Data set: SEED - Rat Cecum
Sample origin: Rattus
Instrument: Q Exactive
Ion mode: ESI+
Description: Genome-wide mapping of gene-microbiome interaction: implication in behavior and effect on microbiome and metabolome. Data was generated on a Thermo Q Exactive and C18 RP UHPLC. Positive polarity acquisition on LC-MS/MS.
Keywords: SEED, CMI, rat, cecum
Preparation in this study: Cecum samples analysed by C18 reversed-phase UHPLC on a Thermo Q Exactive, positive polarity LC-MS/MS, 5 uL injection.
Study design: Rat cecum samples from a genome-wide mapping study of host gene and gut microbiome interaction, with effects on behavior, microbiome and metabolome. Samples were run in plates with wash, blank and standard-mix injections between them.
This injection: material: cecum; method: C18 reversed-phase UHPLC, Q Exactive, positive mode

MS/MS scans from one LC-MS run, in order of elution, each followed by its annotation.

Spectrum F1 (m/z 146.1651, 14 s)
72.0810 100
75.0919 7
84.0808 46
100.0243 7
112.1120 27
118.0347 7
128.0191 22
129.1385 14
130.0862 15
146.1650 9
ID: C7H19N3, seen as [M+H]+; assigned to spermidine, NCCCCNCCCN. Class: Organonitrogen compounds.
Fragment ions: m/z 72.0810 C4H10N+ (C3H10N2 lost); m/z 75.0919 C3H11N2+ (C4H9N lost); m/z 129.1385 C7H17N2+ (NH3 lost); m/z 146.1650 C7H20N3+ precursor
Candidates for C7H19N3 [M+H]+, with the chance of each: spermidine, NCCCCNCCCN 0.91; none of these 0.09

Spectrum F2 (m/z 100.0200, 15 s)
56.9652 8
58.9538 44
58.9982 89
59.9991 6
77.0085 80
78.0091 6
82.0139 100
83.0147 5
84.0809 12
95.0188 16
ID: Not annotated.

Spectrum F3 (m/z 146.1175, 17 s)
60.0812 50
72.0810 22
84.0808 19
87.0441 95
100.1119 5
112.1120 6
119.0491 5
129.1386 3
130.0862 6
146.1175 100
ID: Composition C7H16NO2+; not identified further.
Fragment ions: m/z 60.0812 C3H10N+ (C4H6O2 lost); m/z 72.0810 C4H10N+ (C3H6O2 lost); m/z 84.0808 C5H10N+ (C2H6O2 lost); m/z 87.0441 C4H7O2+ (C3H9N lost); m/z 100.1119 C6H14N+ (CH2O2 lost); m/z 130.0862 C6H12NO2+ (CH4 lost); m/z 146.1175 C7H16NO2+ precursor

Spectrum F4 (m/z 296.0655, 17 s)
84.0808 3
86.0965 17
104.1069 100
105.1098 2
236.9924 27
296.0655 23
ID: C8H20NO6P, seen as [M+K]+; assigned to Glycero-3-phosphocholine, C[N+](C)(C)CCOP(=O)([O-])OCC(O)CO. Class: Glycerophospholipids.
Fragment ions: m/z 86.0965 C5H12N+; m/z 104.1069 C5H14NO+ choline; m/z 236.9924 C5H11KO6P+ (C3H9N lost); m/z 296.0655 C8H20KNO6P+ precursor
Candidates for C8H20NO6P [M+K]+, with the chance of each: Glycero-3-phosphocholine, C[N+](C)(C)CCOP(=O)([O-])OCC(O)CO 0.95; none of these 0.05

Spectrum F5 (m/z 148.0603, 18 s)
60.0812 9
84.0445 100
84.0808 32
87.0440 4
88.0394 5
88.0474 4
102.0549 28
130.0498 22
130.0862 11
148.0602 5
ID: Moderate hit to glutamic acid, NC(CCC(=O)O)C(=O)O; C5H9NO4 as [M+H]+. The formula is firmer than the structure. Belongs to Carboxylic acids and derivatives.
Fragment ions: m/z 84.0445 C4H6NO+ (CH2O2 + H2O lost); m/z 102.0549 C4H8NO2+ (CH2O2 lost); m/z 130.0498 C5H8NO3+ (H2O lost); m/z 148.0602 C5H10NO4+ precursor

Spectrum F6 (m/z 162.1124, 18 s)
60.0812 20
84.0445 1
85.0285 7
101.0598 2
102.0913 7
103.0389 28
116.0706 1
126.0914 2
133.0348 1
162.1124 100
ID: Composition C7H16NO3+; not identified further. Class: Organonitrogen compounds.
Fragment ions: m/z 60.0812 C3H10N+; m/z 85.0285 C4H5O2+ (C3H11NO lost); m/z 101.0598 C5H9O2+ (C2H7NO lost); m/z 102.0913 C5H12NO+ (C2H4O2 lost); m/z 103.0389 C4H7O3+ (C3H9N lost); m/z 126.0914 C7H12NO+ (2 H2O lost); m/z 162.1124 C7H16NO3+ precursor

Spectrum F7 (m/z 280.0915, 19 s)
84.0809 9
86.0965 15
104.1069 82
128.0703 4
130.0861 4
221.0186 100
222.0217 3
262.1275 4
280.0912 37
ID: C8H20NO6P, seen as [M+Na]+; assigned to Glycero-3-phosphocholine, C[N+](C)(C)CCOP(=O)([O-])OCC(O)CO. Class: Glycerophospholipids.
Fragment ions: m/z 84.0809 C5H10N+; m/z 86.0965 C5H12N+; m/z 104.1069 C5H14NO+ choline; m/z 130.0861 C6H12NO2+; m/z 221.0186 C5H11NaO6P+ (C3H9N lost); m/z 280.0912 C8H20NNaO6P+ precursor
Candidates for C8H20NO6P [M+Na]+, with the chance of each: Glycero-3-phosphocholine, C[N+](C)(C)CCOP(=O)([O-])OCC(O)CO 0.97; none of these 0.03

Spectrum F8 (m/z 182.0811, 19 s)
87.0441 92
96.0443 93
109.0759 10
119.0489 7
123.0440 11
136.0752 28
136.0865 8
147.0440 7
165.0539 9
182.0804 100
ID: Composition C9H12NO3+; not identified further.
Fragment ions: m/z 87.0441 C4H7O2+ (C5H5NO lost); m/z 96.0443 C5H6NO+ (C4H6O2 lost); m/z 119.0489 C8H7O+ (CH5NO2 lost); m/z 123.0440 C7H7O2+ (C2H5NO lost); m/z 136.0752 C8H10NO+ (CH2O2 lost); m/z 147.0440 C9H7O2+ (H2O + NH3 lost); m/z 165.0539 C9H9O3+ (NH3 lost); m/z 182.0804 C9H12NO3+ precursor
Candidates for C9H11NO3 [M+H]+, with the chance of each: 4-(4-oxo-1-pyridinyl)butanoic acid, O=C(O)CCCn1ccc(=O)cc1 0.06; 4-(2-oxo-1-pyridinyl)butanoic acid, O=C(O)CCCn1ccccc1=O 0.04; O=C([O-])CCC[n+]1cccc(O)c1 (in silico) 0.04; none of these 0.86

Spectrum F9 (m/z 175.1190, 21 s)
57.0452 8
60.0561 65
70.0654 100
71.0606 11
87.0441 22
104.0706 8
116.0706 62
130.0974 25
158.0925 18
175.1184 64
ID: Formula C6H14N4O2, ion [M+H]+. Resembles Arginine (NC(CCCNC(=N)N)C(=O)O) but not peak for peak; possibly an isomer. (Carboxylic acids and derivatives).
Fragment ions: m/z 70.0654 C4H8N+; m/z 116.0706 C5H10NO2+ (CH5N3 lost); m/z 130.0974 C5H12N3O+ (CH3NO lost); m/z 158.0925 C6H12N3O2+ (NH3 lost); m/z 175.1184 C6H15N4O2+ precursor

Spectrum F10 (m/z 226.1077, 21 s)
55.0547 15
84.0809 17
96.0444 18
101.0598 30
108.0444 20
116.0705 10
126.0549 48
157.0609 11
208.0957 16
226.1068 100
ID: Ion C11H16NO4+, likely [M+H]+ of C11H15NO4; structure open.
Fragment ions: m/z 55.0547 C4H7+; m/z 84.0809 C5H10N+; m/z 96.0444 C5H6NO+; m/z 101.0598 C5H9O2+; m/z 108.0444 C6H6NO+; m/z 116.0705 C5H10NO2+; m/z 126.0549 C6H8NO2+; m/z 226.1068 C11H16NO4+ precursor

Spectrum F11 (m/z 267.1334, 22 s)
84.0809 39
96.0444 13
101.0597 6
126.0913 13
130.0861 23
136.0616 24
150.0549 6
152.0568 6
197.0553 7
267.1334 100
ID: Composition C13H19N2O4+; not identified further. Another ion of the same compound would help confirm this.
Fragment ions: m/z 84.0809 C5H10N+; m/z 96.0444 C5H6NO+; m/z 101.0597 C5H9O2+; m/z 126.0913 C7H12NO+; m/z 130.0861 C6H12NO2+; m/z 150.0549 C8H8NO2+; m/z 197.0553 C8H9N2O4+ (C5H10 lost); m/z 267.1334 C13H19N2O4+ precursor

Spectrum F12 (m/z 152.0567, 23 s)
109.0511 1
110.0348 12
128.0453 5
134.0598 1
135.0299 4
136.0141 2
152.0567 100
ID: Composition C5H6N5O+; not identified further. Class: Imidazopyrimidines.
Fragment ions: m/z 109.0511 C4H5N4+ (HNCO lost); m/z 110.0348 C4H4N3O+ (CH2N2 lost); m/z 135.0299 C5H3N4O+ (NH3 lost); m/z 152.0567 C5H6N5O+ precursor

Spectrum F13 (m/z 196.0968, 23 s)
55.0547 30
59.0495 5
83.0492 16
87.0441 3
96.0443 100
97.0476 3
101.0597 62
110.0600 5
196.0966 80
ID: Composition C10H14NO3+; not identified further.
Fragment ions: m/z 55.0547 C4H7+; m/z 59.0495 C3H7O+; m/z 83.0492 C5H7O+; m/z 96.0443 C5H6NO+; m/z 101.0597 C5H9O2+ (C5H5NO lost); m/z 110.0600 C6H8NO+ (C4H6O2 lost); m/z 196.0966 C10H14NO3+ precursor
Candidates for C10H13NO3 [M+H]+, with the chance of each: 5-(4-oxo-1-pyridinyl)pentanoic acid, O=C(O)CCCCn1ccc(=O)cc1 0.14; O=C([O-])CCCC[n+]1cccc(O)c1 (in silico) 0.03; none of these 0.83

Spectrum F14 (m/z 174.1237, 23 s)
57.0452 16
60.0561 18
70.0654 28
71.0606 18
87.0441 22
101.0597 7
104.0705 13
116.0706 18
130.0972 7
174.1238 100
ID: Ion C7H16N3O2+, likely [M+H]+ of C7H15N3O2; structure open. Class: Carboxylic acids and derivatives.
Fragment ions: m/z 57.0452 C2H5N2+; m/z 70.0654 C4H8N+; m/z 71.0606 C3H7N2+; m/z 87.0441 C4H7O2+ (C3H9N3 lost); m/z 101.0597 C5H9O2+ (C2H7N3 lost); m/z 104.0705 C4H10NO2+ (C3H6N2 lost); m/z 116.0706 C5H10NO2+ (C2H6N2 lost); m/z 130.0972 C5H12N3O+ (C2H4O lost); m/z 174.1238 C7H16N3O2+ precursor
Candidates for C7H15N3O2 [M+H]+, with the chance of each: CN=C(NC)NCCCC(=O)O (in silico) 0.21; none of these 0.79

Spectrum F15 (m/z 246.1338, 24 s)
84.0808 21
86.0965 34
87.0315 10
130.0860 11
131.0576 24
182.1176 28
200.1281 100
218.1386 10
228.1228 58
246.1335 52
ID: Composition C11H20NO5+; not identified further. Class: Carboxylic acids and derivatives.
Fragment ions: m/z 84.0808 C5H10N+; m/z 86.0965 C5H12N+; m/z 130.0860 C6H12NO2+; m/z 182.1176 C10H16NO2+ (CH2O2 + H2O lost); m/z 200.1281 C10H18NO3+ (CH2O2 lost); m/z 218.1386 C10H20NO4+ (CO lost); m/z 228.1228 C11H18NO4+ (H2O lost); m/z 246.1335 C11H20NO5+ precursor

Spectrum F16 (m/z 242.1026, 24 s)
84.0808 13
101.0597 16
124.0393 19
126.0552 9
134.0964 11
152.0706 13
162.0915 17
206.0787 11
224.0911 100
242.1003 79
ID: No annotation.

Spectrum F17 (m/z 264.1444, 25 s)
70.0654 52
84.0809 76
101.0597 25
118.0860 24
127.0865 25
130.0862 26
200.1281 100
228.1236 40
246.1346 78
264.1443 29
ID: Ion C11H22NO6+, likely [M+H]+ of C11H21NO6; structure open. Class: Carboxylic acids and derivatives.
Fragment ions: m/z 70.0654 C4H8N+; m/z 84.0809 C5H10N+; m/z 101.0597 C5H9O2+; m/z 118.0860 C5H12NO2+; m/z 130.0862 C6H12NO2+; m/z 200.1281 C10H18NO3+ (CH2O2 + H2O lost); m/z 228.1236 C11H18NO4+ (2 H2O lost); m/z 246.1346 C11H20NO5+ (H2O lost); m/z 264.1443 C11H22NO6+ precursor
Candidates for C11H21NO6 [M+H]+, with the chance of each: CC(C)C(NCC(=O)C(O)C(O)C(C)O)C(=O)O (in silico) 0.12; CC(C)C(NCC1(O)OC(C)C(O)C1O)C(=O)O (in silico) 0.03; none of these 0.85

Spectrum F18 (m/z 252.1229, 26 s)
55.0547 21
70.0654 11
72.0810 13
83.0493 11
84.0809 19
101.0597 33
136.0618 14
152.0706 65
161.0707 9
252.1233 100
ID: Composition C13H18NO4+; not identified further.
Fragment ions: m/z 55.0547 C4H7+; m/z 70.0654 C4H8N+; m/z 72.0810 C4H10N+; m/z 83.0493 C5H7O+; m/z 84.0809 C5H10N+; m/z 101.0597 C5H9O2+; m/z 152.0706 C8H10NO2+; m/z 252.1233 C13H18NO4+ precursor

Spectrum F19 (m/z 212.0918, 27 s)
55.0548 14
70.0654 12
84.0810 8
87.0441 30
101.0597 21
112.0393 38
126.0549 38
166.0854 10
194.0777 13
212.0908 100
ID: Ion C10H14NO4+, likely [M+H]+ of C10H13NO4; structure open.
Fragment ions: m/z 55.0548 C4H7+; m/z 70.0654 C4H8N+; m/z 84.0810 C5H10N+; m/z 87.0441 C4H7O2+; m/z 101.0597 C5H9O2+; m/z 112.0393 C5H6NO2+; m/z 126.0549 C6H8NO2+ (C4H6O2 lost); m/z 166.0854 C9H12NO2+ (CH2O2 lost); m/z 212.0908 C10H14NO4+ precursor

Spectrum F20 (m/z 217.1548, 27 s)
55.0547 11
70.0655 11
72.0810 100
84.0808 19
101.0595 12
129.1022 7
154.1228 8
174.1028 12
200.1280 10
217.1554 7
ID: Ion C10H21N2O3+, likely [M+H]+ of C10H20N2O3; structure open. Class: Carboxylic acids and derivatives.
Fragment ions: m/z 55.0547 C4H7+; m/z 70.0655 C4H8N+; m/z 72.0810 C4H10N+; m/z 84.0808 C5H10N+; m/z 101.0595 C5H9O2+; m/z 129.1022 C6H13N2O+ (C4H8O2 lost); m/z 154.1228 C9H16NO+ (CH5NO2 lost); m/z 200.1280 C10H18NO3+ (NH3 lost); m/z 217.1554 C10H21N2O3+ precursor

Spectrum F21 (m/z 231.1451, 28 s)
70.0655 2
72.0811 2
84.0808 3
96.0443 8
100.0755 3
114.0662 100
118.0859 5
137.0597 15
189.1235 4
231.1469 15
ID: Ion C9H19N4O3+, likely [M+H]+ of C9H18N4O3; structure open. Class: Carboxylic acids and derivatives.
Fragment ions: m/z 96.0443 C5H6NO+; m/z 114.0662 C4H8N3O+; m/z 118.0859 C5H12NO2+; m/z 189.1235 C8H17N2O3+ (CH2N2 lost); m/z 231.1469 C9H19N4O3+ precursor
Candidates for C9H18N4O3 [M+H]+, with the chance of each: CC(C)C(NC(=O)CN(C)C(=N)N)C(=O)O 0.39; CC(NC(=N)N)C(=O)NC(C(=O)O)C(C)C (in silico) 0.07; none of these 0.54

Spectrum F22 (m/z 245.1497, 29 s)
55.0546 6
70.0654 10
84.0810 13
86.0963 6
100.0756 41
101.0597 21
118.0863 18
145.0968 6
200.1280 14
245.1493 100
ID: Composition C11H21N2O4+; not identified further. Class: Carboxylic acids and derivatives.
Fragment ions: m/z 55.0546 C4H7+; m/z 70.0654 C4H8N+; m/z 84.0810 C5H10N+; m/z 86.0963 C5H12N+; m/z 100.0756 C5H10NO+; m/z 101.0597 C5H9O2+; m/z 118.0863 C5H12NO2+; m/z 145.0968 C6H13N2O2+; m/z 200.1280 C10H18NO3+ (CH3NO lost); m/z 245.1493 C11H21N2O4+ precursor

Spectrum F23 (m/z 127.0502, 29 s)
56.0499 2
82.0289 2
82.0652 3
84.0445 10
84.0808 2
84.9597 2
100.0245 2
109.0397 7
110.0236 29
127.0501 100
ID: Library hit: Thymine; C5H6N2O2; [M+H]+; Cc1cnc(O)nc1O. Belongs to Organoheterocyclic compounds > Diazines.
Fragment ions: m/z 56.0499 C3H6N+ (C2HNO2 lost); m/z 82.0289 C4H4NO+ (CH3NO lost); m/z 84.0445 C4H6NO+ (HNCO lost); m/z 109.0397 C5H5N2O+ (H2O lost); m/z 110.0236 C5H4NO2+ (NH3 lost); m/z 127.0501 C5H7N2O2+ precursor

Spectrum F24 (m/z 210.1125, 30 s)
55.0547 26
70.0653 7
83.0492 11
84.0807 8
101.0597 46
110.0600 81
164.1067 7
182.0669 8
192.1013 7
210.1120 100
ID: Composition C11H16NO3+; not identified further.
Fragment ions: m/z 55.0547 C4H7+; m/z 70.0653 C4H8N+; m/z 83.0492 C5H7O+; m/z 84.0807 C5H10N+; m/z 101.0597 C5H9O2+; m/z 110.0600 C6H8NO+; m/z 164.1067 C10H14NO+ (CH2O2 lost); m/z 192.1013 C11H14NO2+ (H2O lost); m/z 210.1120 C11H16NO3+ precursor

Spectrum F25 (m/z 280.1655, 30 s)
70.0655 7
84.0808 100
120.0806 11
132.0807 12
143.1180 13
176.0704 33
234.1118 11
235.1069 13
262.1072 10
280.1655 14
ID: Composition C14H22N3O3+; not identified further.
Fragment ions: m/z 70.0655 C4H8N+; m/z 84.0808 C5H10N+; m/z 120.0806 C8H10N+; m/z 132.0807 C9H10N+; m/z 143.1180 C7H15N2O+; m/z 176.0704 C10H10NO2+; m/z 234.1118 C13H16NO3+ (CH6N2 lost); m/z 235.1069 C12H15N2O3+ (C2H7N lost); m/z 280.1655 C14H22N3O3+ precursor

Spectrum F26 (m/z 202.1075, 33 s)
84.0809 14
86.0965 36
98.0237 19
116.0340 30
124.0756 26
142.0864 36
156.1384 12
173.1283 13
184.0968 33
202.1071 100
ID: Composition C9H16NO4+; not identified further. Class: Organooxygen compounds.
Fragment ions: m/z 84.0809 C5H10N+; m/z 86.0965 C5H12N+; m/z 98.0237 C4H4NO2+; m/z 116.0340 C4H6NO3+ (C5H10O lost); m/z 124.0756 C7H10NO+ (C2H6O3 lost); m/z 142.0864 C7H12NO2+ (C2H4O2 lost); m/z 184.0968 C9H14NO3+ (H2O lost); m/z 202.1071 C9H16NO4+ precursor

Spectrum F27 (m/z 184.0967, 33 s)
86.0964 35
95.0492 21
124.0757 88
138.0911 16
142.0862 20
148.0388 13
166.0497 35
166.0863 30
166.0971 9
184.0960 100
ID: Composition C9H14NO3+; not identified further.
Fragment ions: m/z 86.0964 C5H12N+ (C4H2O3 lost); m/z 95.0492 C6H7O+ (C3H7NO2 lost); m/z 124.0757 C7H10NO+ (C2H4O2 lost); m/z 138.0911 C8H12NO+ (CH2O2 lost); m/z 142.0862 C7H12NO2+ (C2H2O lost); m/z 166.0863 C9H12NO2+ (H2O lost); m/z 184.0960 C9H14NO3+ precursor

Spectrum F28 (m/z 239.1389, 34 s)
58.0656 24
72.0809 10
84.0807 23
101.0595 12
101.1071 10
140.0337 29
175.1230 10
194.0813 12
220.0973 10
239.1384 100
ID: Composition C12H19N2O3+; not identified further.
Fragment ions: m/z 58.0656 C3H8N+; m/z 72.0809 C4H10N+; m/z 84.0807 C5H10N+; m/z 101.0595 C5H9O2+; m/z 101.1071 C5H13N2+; m/z 140.0337 C6H6NO3+ (C6H13N lost); m/z 175.1230 C11H15N2+ (CH2O2 + H2O lost); m/z 194.0813 C10H12NO3+ (C2H7N lost); m/z 239.1384 C12H19N2O3+ precursor

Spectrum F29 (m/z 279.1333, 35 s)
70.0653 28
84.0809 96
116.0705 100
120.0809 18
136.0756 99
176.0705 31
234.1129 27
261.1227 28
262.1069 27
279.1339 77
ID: C14H18N2O4, [M+H]+: tyrosyl-proline or an isomer (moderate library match). NC(Cc1ccc(O)cc1)C(=O)N1CCCC1C(=O)O. (Carboxylic acids and derivatives).
Fragment ions: m/z 70.0653 C4H8N+; m/z 84.0809 C5H10N+; m/z 116.0705 C5H10NO2+; m/z 120.0809 C8H10N+; m/z 136.0756 C8H10NO+; m/z 176.0705 C10H10NO2+; m/z 234.1129 C13H16NO3+ (CH3NO lost); m/z 262.1069 C14H16NO4+ (NH3 lost); m/z 279.1339 C14H19N2O4+ precursor

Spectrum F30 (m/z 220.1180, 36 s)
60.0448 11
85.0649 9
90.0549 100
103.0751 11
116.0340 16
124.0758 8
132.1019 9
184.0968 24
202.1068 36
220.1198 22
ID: pantothenic acid, C9H17NO5, [M+H]+, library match (level 2). SMILES CC(C)(CO)C(O)C(=O)NCCC(=O)O. Class: Organooxygen compounds.
Fragment ions: m/z 85.0649 C5H9O+; m/z 90.0549 C3H8NO2+; m/z 103.0751 C5H11O2+; m/z 116.0340 C4H6NO3+; m/z 124.0758 C7H10NO+ (C2H8O4 lost); m/z 184.0968 C9H14NO3+ (2 H2O lost); m/z 202.1068 C9H16NO4+ (H2O lost); m/z 220.1198 C9H18NO5+ precursor

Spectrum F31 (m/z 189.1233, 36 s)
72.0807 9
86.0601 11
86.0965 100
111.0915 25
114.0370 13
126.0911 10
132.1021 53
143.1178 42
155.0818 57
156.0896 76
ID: Ion C8H17N2O3+, likely [M+H]+ of C8H16N2O3; structure open. Class: Carboxylic acids and derivatives.
Fragment ions: m/z 72.0807 C4H10N+; m/z 86.0601 C4H8NO+; m/z 86.0965 C5H12N+; m/z 111.0915 C6H11N2+ (C2H6O3 lost); m/z 126.0911 C7H12NO+ (CH5NO2 lost); m/z 132.1021 C6H14NO2+ (C2H3NO lost); m/z 143.1178 C7H15N2O+ (CH2O2 lost); m/z 155.0818 C7H11N2O2+ (CH6O lost)
Candidates for C8H16N2O3 [M+H]+, with the chance of each: Gly-Ile, CCC(C)C(NC(=O)CN)C(=O)O 0.15; Gly-Leu, CC(C)CC(NC(=O)CN)C(=O)O 0.12; none of these 0.73

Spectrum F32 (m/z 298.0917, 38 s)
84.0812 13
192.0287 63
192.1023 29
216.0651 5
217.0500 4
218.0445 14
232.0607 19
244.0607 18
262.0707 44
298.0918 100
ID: Ion C13H16NO7+, likely [M+H]+ of C13H15NO7; structure open.
Fragment ions: m/z 84.0812 C5H10N+; m/z 192.0287 C9H6NO4+; m/z 192.1023 C11H14NO2+; m/z 216.0651 C12H10NO3+ (CH6O4 lost); m/z 217.0500 C12H9O4+ (CH7NO3 lost); m/z 218.0445 C11H8NO4+ (C2H8O3 lost); m/z 232.0607 C12H10NO4+ (CH6O3 lost); m/z 244.0607 C13H10NO4+ (3 H2O lost); m/z 262.0707 C13H12NO5+ (2 H2O lost); m/z 298.0918 C13H16NO7+ precursor

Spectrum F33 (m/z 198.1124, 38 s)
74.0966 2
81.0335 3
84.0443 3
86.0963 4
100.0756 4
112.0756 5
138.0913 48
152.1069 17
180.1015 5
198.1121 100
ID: Composition C10H16NO3+; not identified further.
Fragment ions: m/z 81.0335 C5H5O+; m/z 84.0443 C4H6NO+; m/z 86.0963 C5H12N+; m/z 100.0756 C5H10NO+ (C5H6O2 lost); m/z 112.0756 C6H10NO+ (C4H6O2 lost); m/z 138.0913 C8H12NO+ (C2H4O2 lost); m/z 152.1069 C9H14NO+ (CH2O2 lost); m/z 180.1015 C10H14NO2+ (H2O lost); m/z 198.1121 C10H16NO3+ precursor

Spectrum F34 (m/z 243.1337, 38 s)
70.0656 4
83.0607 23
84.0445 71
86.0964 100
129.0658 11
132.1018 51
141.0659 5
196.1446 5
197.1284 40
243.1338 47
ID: Composition C11H19N2O4+; not identified further. Class: Carboxylic acids and derivatives.
Fragment ions: m/z 70.0656 C4H8N+; m/z 83.0607 C4H7N2+; m/z 84.0445 C4H6NO+; m/z 86.0964 C5H12N+; m/z 129.0658 C5H9N2O2+; m/z 132.1018 C6H14NO2+; m/z 141.0659 C6H9N2O2+; m/z 197.1284 C10H17N2O2+ (CH2O2 lost); m/z 243.1338 C11H19N2O4+ precursor

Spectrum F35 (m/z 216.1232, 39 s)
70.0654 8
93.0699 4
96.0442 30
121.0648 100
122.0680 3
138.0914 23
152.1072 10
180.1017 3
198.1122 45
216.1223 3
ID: Ion C10H18NO4+, likely [M+H]+ of C10H17NO4; structure open.
Fragment ions: m/z 70.0654 C4H8N+; m/z 93.0699 C7H9+; m/z 96.0442 C5H6NO+; m/z 121.0648 C8H9O+ (C2H9NO3 lost); m/z 138.0914 C8H12NO+ (C2H6O3 lost); m/z 152.1072 C9H14NO+ (CH2O2 + H2O lost); m/z 198.1122 C10H16NO3+ (H2O lost); m/z 216.1223 C10H18NO4+ precursor

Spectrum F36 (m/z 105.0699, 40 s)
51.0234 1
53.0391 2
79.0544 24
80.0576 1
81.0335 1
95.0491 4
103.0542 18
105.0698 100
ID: Composition C8H9+; not identified further.
Fragment ions: m/z 53.0391 C4H5+ (C4H4 lost); m/z 79.0544 C6H7+ (C2H2 lost); m/z 105.0698 C8H9+ precursor

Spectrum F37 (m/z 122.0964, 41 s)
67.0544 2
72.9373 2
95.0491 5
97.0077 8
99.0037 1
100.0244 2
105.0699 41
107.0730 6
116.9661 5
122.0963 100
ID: Composition C8H12N+; not identified further. Class: Benzene and substituted derivatives.
Fragment ions: m/z 67.0544 C5H7+ (C3H5N lost); m/z 105.0699 C8H9+ (NH3 lost); m/z 122.0963 C8H12N+ precursor

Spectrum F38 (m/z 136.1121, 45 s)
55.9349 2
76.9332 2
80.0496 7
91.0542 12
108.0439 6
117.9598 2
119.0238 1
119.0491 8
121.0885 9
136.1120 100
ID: Composition C9H14N+; not identified further.
Fragment ions: m/z 80.0496 C5H6N+ (C4H8 lost); m/z 91.0542 C7H7+ (C2H7N lost); m/z 121.0885 C8H11N+•; m/z 136.1120 C9H14N+ precursor
